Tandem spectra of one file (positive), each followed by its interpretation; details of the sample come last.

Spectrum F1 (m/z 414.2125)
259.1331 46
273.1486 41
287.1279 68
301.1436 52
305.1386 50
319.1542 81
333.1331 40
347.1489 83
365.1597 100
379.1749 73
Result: Likely formula C20H28O8 ([M+NH4]+, ion C20H32NO8+). tR 7.8 min.
Peaks:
- 273.1486 C17H21O3+ (loss of C3H11NO5)
- 287.1279 C17H19O4+ (loss of C3H13NO4)
- 301.1436 C18H21O4+ (loss of C2H11NO4)
- 305.1386 C17H21O5+ (loss of C3H11NO3)
- 319.1542 C18H23O5+ (loss of C2H9NO3)
- 333.1331 C18H21O6+ (loss of C2H11NO2)
- 347.1489 C19H23O6+ (loss of CH9NO2)
- 365.1597 C19H25O7+ (loss of CH7NO)
- 379.1749 C20H27O7+ (loss of H2O + NH3)

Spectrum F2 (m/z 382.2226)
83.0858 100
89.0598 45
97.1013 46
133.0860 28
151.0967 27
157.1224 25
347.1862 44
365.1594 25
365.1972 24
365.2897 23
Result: Likely formula C20H28O6 ([M+NH4]+, ion C20H32NO6+). tR 7.8 min.
Peaks:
- 83.0858 C6H11+
- 89.0598 C4H9O2+
- 97.1013 C7H13+
- 133.0860 C6H13O3+
- 151.0967 C6H15O4+
- 157.1224 C9H17O2+
- 347.1862 C20H27O5+ (loss of H2O + NH3)
- 365.1972 C20H29O6+ (loss of NH3)

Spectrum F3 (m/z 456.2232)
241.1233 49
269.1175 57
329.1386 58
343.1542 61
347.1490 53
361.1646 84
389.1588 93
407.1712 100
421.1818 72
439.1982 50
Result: Likely formula C22H30O9 ([M+NH4]+, ion C22H34NO9+). tR 7.8 min.
Peaks:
- 241.1233 C16H17O2+
- 329.1386 C19H21O5+ (loss of C3H13NO4)
- 343.1542 C20H23O5+ (loss of C2H11NO4)
- 347.1490 C19H23O6+ (loss of C3H11NO3)
- 361.1646 C20H25O6+ (loss of C2H9NO3)
- 389.1588 C21H25O7+ (loss of CH9NO2)
- 407.1712 C21H27O8+ (loss of CH7NO)

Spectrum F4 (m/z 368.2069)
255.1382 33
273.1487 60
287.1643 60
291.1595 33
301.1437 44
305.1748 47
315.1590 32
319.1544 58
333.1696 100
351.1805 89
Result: Likely formula C19H26O6 ([M+NH4]+, ion C19H30NO6+). tR 7.8 min.
Peaks:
- 255.1382 C17H19O2+ (loss of C2H11NO4)
- 273.1487 C17H21O3+ (loss of C2H9NO3)
- 287.1643 C18H23O3+ (loss of CH7NO3)
- 291.1595 C17H23O4+ (loss of C2H7NO2)
- 301.1437 C18H21O4+ (loss of CH9NO2)
- 305.1748 C18H25O4+ (loss of CH5NO2)
- 315.1590 C19H23O4+ (loss of 2 H2O + NH3)
- 319.1544 C18H23O5+ (loss of CH7NO)
- 333.1696 C19H25O5+ (loss of H2O + NH3)
- 351.1805 C19H27O6+ (loss of NH3)

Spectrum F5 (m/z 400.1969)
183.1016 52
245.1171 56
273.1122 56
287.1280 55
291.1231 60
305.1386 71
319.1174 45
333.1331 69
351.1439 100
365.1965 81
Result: Likely formula C19H26O8 ([M+NH4]+, ion C19H30NO8+). tR 7.8 min.
Peaks:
- 183.1016 C10H15O3+
- 273.1122 C16H17O4+ (loss of C3H13NO4)
- 287.1280 C17H19O4+ (loss of C2H11NO4)
- 291.1231 C16H19O5+ (loss of C3H11NO3)
- 305.1386 C17H21O5+ (loss of C2H9NO3)
- 319.1174 C17H19O6+ (loss of C2H11NO2)
- 333.1331 C18H21O6+ (loss of CH9NO2)
- 351.1439 C18H23O7+ (loss of CH7NO)

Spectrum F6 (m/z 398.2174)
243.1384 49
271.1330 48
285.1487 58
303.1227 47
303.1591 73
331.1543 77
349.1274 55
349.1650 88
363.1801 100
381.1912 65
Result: Composition C20H32NO7+; not identified further. tR 7.8 min.
Peaks:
- 271.1330 C17H19O3+ (loss of C3H13NO4)
- 285.1487 C18H21O3+ (loss of C2H11NO4)
- 303.1227 C17H19O5+ (loss of C3H13NO2)
- 303.1591 C18H23O4+ (loss of C2H9NO3)
- 331.1543 C19H23O5+ (loss of CH9NO2)
- 349.1650 C19H25O6+ (loss of CH7NO)
- 363.1801 C20H27O6+ (loss of H2O + NH3)
- 381.1912 C20H29O7+ (loss of NH3)

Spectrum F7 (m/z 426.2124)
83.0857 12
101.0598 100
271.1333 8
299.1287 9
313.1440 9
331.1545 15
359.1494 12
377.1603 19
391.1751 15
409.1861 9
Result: Likely formula C21H28O8 ([M+NH4]+, ion C21H32NO8+). tR 7.8 min.
Peaks:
- 83.0857 C6H11+
- 101.0598 C5H9O2+
- 299.1287 C18H19O4+ (loss of C3H13NO4)
- 313.1440 C19H21O4+ (loss of C2H11NO4)
- 331.1545 C19H23O5+ (loss of C2H9NO3)
- 359.1494 C20H23O6+ (loss of CH9NO2)
- 377.1603 C20H25O7+ (loss of CH7NO)
- 391.1751 C21H27O7+ (loss of H2O + NH3)
- 409.1861 C21H29O8+ (loss of NH3)

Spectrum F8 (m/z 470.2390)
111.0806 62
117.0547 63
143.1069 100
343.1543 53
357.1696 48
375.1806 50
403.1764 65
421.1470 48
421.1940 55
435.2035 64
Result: Likely formula C23H32O9 ([M+NH4]+, ion C23H36NO9+). tR 7.8 min.
Peaks:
- 111.0806 C7H11O+
- 117.0547 C5H9O3+
- 143.1069 C8H15O2+
- 343.1543 C20H23O5+ (loss of C3H13NO4)
- 357.1696 C21H25O5+ (loss of C2H11NO4)
- 375.1806 C21H27O6+ (loss of C2H9NO3)
- 403.1764 C22H27O7+ (loss of CH9NO2)

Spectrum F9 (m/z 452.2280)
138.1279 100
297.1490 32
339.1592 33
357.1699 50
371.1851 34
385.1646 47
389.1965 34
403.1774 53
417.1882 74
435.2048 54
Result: Composition C23H34NO8+; not identified further. tR 7.9 min.
Peaks:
- 339.1592 C21H23O4+ (loss of C2H11NO4)
- 357.1699 C21H25O5+ (loss of C2H9NO3)
- 371.1851 C22H27O5+ (loss of CH7NO3)
- 385.1646 C22H25O6+ (loss of CH9NO2)
- 389.1965 C22H29O6+ (loss of CH5NO2)

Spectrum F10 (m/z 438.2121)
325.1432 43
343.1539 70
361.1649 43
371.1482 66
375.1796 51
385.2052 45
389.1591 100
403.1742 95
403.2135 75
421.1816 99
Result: Likely formula C22H28O8 ([M+NH4]+, ion C22H32NO8+). tR 7.9 min.
Peaks:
- 325.1432 C20H21O4+ (loss of C2H11NO4)
- 343.1539 C20H23O5+ (loss of C2H9NO3)
- 361.1649 C20H25O6+ (loss of C2H7NO2)
- 375.1796 C21H27O6+ (loss of CH5NO2)
- 389.1591 C21H25O7+ (loss of CH7NO)

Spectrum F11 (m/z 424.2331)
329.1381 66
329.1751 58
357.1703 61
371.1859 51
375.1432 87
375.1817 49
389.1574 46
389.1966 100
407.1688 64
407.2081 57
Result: Likely formula C22H30O7 ([M+NH4]+, ion C22H34NO7+). tR 7.9 min.
Peaks:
- 329.1381 C19H21O5+ (loss of C3H13NO2)
- 329.1751 C20H25O4+ (loss of C2H9NO3)
- 357.1703 C21H25O5+ (loss of CH9NO2)
- 371.1859 C22H27O5+ (loss of 2 H2O + NH3)
- 375.1817 C21H27O6+ (loss of CH7NO)
- 389.1966 C22H29O6+ (loss of H2O + NH3)
- 407.2081 C22H31O7+ (loss of NH3)

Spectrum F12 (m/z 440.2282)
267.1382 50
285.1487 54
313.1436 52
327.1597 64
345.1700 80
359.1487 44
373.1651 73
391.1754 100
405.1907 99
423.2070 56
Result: Likely formula C22H30O8 ([M+NH4]+, ion C22H34NO8+). tR 7.9 min.
Peaks:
- 313.1436 C19H21O4+ (loss of C3H13NO4)
- 327.1597 C20H23O4+ (loss of C2H11NO4)
- 345.1700 C20H25O5+ (loss of C2H9NO3)
- 359.1487 C20H23O6+ (loss of C2H11NO2)
- 373.1651 C21H25O6+ (loss of CH9NO2)
- 391.1754 C21H27O7+ (loss of CH7NO)
- 405.1907 C22H29O7+ (loss of H2O + NH3)

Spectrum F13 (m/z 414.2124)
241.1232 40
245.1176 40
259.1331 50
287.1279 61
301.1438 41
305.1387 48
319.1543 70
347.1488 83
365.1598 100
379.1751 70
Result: Likely formula C20H28O8 ([M+NH4]+, ion C20H32NO8+). tR 7.9 min.
Peaks:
- 287.1279 C17H19O4+ (loss of C3H13NO4)
- 301.1438 C18H21O4+ (loss of C2H11NO4)
- 305.1387 C17H21O5+ (loss of C3H11NO3)
- 319.1543 C18H23O5+ (loss of C2H9NO3)
- 347.1488 C19H23O6+ (loss of CH9NO2)
- 365.1598 C19H25O7+ (loss of CH7NO)
- 379.1751 C20H27O7+ (loss of H2O + NH3)

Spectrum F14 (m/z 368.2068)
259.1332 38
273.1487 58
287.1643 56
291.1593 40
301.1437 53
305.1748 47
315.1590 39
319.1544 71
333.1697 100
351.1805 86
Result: Likely formula C19H26O6 ([M+NH4]+, ion C19H30NO6+). tR 7.9 min.
Peaks:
- 259.1332 C16H19O3+ (loss of C3H11NO3)
- 273.1487 C17H21O3+ (loss of C2H9NO3)
- 287.1643 C18H23O3+ (loss of CH7NO3)
- 291.1593 C17H23O4+ (loss of C2H7NO2)
- 301.1437 C18H21O4+ (loss of CH9NO2)
- 305.1748 C18H25O4+ (loss of CH5NO2)
- 315.1590 C19H23O4+ (loss of 2 H2O + NH3)
- 319.1544 C18H23O5+ (loss of CH7NO)
- 333.1697 C19H25O5+ (loss of H2O + NH3)
- 351.1805 C19H27O6+ (loss of NH3)

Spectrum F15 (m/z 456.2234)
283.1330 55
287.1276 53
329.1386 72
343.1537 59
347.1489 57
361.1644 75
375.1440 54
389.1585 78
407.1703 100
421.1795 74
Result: Likely formula C22H30O9 ([M+NH4]+, ion C22H34NO9+). tR 7.9 min.
Peaks:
- 329.1386 C19H21O5+ (loss of C3H13NO4)
- 343.1537 C20H23O5+ (loss of C2H11NO4)
- 347.1489 C19H23O6+ (loss of C3H11NO3)
- 361.1644 C20H25O6+ (loss of C2H9NO3)
- 375.1440 C20H23O7+ (loss of C2H11NO2)
- 407.1703 C21H27O8+ (loss of CH7NO)

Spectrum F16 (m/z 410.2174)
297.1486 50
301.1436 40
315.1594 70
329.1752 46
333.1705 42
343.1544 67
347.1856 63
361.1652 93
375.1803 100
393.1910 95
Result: Likely formula C21H28O7 ([M+NH4]+, ion C21H32NO7+). tR 7.9 min.
Peaks:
- 297.1486 C19H21O3+ (loss of C2H11NO4)
- 301.1436 C18H21O4+ (loss of C3H11NO3)
- 315.1594 C19H23O4+ (loss of C2H9NO3)
- 329.1752 C20H25O4+ (loss of CH7NO3)
- 333.1705 C19H25O5+ (loss of C2H7NO2)
- 343.1544 C20H23O5+ (loss of CH9NO2)
- 347.1856 C20H27O5+ (loss of CH5NO2)
- 361.1652 C20H25O6+ (loss of CH7NO)
- 375.1803 C21H27O6+ (loss of H2O + NH3)
- 393.1910 C21H29O7+ (loss of NH3)

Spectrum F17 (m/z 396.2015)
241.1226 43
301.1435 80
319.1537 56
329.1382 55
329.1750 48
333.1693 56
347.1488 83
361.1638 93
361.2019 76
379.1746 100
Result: Likely formula C20H26O7 ([M+NH4]+, ion C20H30NO7+). tR 7.9 min.
Peaks:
- 301.1435 C18H21O4+ (loss of C2H9NO3)
- 319.1537 C18H23O5+ (loss of C2H7NO2)
- 329.1382 C19H21O5+ (loss of CH9NO2)
- 333.1693 C19H25O5+ (loss of CH5NO2)
- 347.1488 C19H23O6+ (loss of CH7NO)
- 379.1746 C20H27O7+ (loss of NH3)

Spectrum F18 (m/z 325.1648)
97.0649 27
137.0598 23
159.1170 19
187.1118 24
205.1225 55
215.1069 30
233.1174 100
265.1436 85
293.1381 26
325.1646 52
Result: Likely formula C17H24O6 ([M+H]+, ion C17H25O6+). tR 7.9 min.
Peaks:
- 97.0649 C6H9O+
- 137.0598 C8H9O2+ (loss of C9H16O4)
- 159.1170 C12H15+ (loss of C5H10O6)
- 187.1118 C13H15O+ (loss of C4H10O5)
- 205.1225 C13H17O2+ (loss of C4H8O4)
- 215.1069 C14H15O2+ (loss of C3H10O4)
- 233.1174 C14H17O3+ (loss of C3H8O3)
- 265.1436 C15H21O4+ (loss of C2H4O2)
- 293.1381 C16H21O5+ (loss of CH4O)
- 325.1646 C17H25O6+ precursor

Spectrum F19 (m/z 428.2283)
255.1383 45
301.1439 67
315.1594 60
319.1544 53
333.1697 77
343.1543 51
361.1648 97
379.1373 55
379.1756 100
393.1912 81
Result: Likely formula C21H30O8 ([M+NH4]+, ion C21H34NO8+). tR 7.9 min.
Peaks:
- 301.1439 C18H21O4+ (loss of C3H13NO4)
- 315.1594 C19H23O4+ (loss of C2H11NO4)
- 319.1544 C18H23O5+ (loss of C3H11NO3)
- 333.1697 C19H25O5+ (loss of C2H9NO3)
- 343.1543 C20H23O5+ (loss of CH11NO3)
- 361.1648 C20H25O6+ (loss of CH9NO2)
- 379.1756 C20H27O7+ (loss of CH7NO)
- 393.1912 C21H29O7+ (loss of H2O + NH3)

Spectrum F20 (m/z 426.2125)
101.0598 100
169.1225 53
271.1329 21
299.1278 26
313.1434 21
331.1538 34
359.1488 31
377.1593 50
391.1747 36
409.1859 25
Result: Likely formula C21H28O8 ([M+NH4]+, ion C21H32NO8+). tR 7.9 min.
Peaks:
- 101.0598 C5H9O2+
- 169.1225 C10H17O2+
- 299.1278 C18H19O4+ (loss of C3H13NO4)
- 313.1434 C19H21O4+ (loss of C2H11NO4)
- 331.1538 C19H23O5+ (loss of C2H9NO3)
- 359.1488 C20H23O6+ (loss of CH9NO2)
- 377.1593 C20H25O7+ (loss of CH7NO)
- 391.1747 C21H27O7+ (loss of H2O + NH3)
- 409.1859 C21H29O8+ (loss of NH3)

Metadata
Source given for the study: Ocean Environmental Samples
Instrument: Q Exactive
Method: Q Exactive
Dataset: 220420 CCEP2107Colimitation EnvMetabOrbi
